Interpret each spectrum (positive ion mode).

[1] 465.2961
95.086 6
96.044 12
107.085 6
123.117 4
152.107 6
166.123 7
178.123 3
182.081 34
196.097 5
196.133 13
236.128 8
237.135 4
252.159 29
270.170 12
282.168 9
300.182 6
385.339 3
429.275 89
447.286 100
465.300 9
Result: Composition C25H41N2O6+; not identified further. Estimated probability 0.99. Retention time: 232 s.
Assigned peaks: m/z 465.300 C25H41N2O6+ precursor | m/z 447.286 C25H39N2O5+ | m/z 429.275 C25H37N2O4+ | m/z 270.170 C14H24NO4+ | m/z 252.159 C14H22NO3+ | m/z 236.128 C13H18NO3+ | m/z 196.133 C11H18NO2+ | m/z 196.097 C10H14NO3+ | m/z 182.081 C9H12NO3+ | m/z 166.123 C10H16NO+ | m/z 152.107 C9H14NO+ | m/z 107.085 C8H11+ | m/z 96.044 C5H6NO+ | m/z 95.086 C7H11+

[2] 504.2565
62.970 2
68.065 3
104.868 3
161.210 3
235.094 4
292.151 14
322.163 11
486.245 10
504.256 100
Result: Best ion formula, uncertain: C25H39NNaO8+. Estimated probability 0.69. Retention time: 235 s.
Assigned peaks: m/z 504.256 C25H39NNaO8+ precursor | m/z 486.245 C25H37NNaO7+ | m/z 322.163 C15H25NNaO5+ | m/z 292.151 C14H23NNaO4+ | m/z 235.094 C11H16NaO4+

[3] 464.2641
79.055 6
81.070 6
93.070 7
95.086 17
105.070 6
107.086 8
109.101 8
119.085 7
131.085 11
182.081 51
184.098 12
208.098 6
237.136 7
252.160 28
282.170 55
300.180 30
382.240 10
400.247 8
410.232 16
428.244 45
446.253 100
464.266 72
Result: Likely formula C25H37NO7 ([M+H]+, ion C25H38NO7+). Estimated probability 0.74. Retention time: 239 s.
Assigned peaks: m/z 464.266 C25H38NO7+ precursor | m/z 446.253 C25H36NO6+ | m/z 428.244 C25H34NO5+ | m/z 410.232 C25H32NO4+ | m/z 400.247 C24H34NO4+ | m/z 300.180 C15H26NO5+ | m/z 282.170 C15H24NO4+ | m/z 252.160 C14H22NO3+ | m/z 184.098 C9H14NO3+ | m/z 182.081 C9H12NO3+ | m/z 131.085 C10H11+ | m/z 119.085 C9H11+ | m/z 109.101 C8H13+ | m/z 107.086 C8H11+ | m/z 105.070 C8H9+ | m/z 95.086 C7H11+ | m/z 93.070 C7H9+ | m/z 81.070 C6H9+ | m/z 79.055 C6H7+

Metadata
Source given for the study: environmental samples
Instrument: Q Exactive
Sample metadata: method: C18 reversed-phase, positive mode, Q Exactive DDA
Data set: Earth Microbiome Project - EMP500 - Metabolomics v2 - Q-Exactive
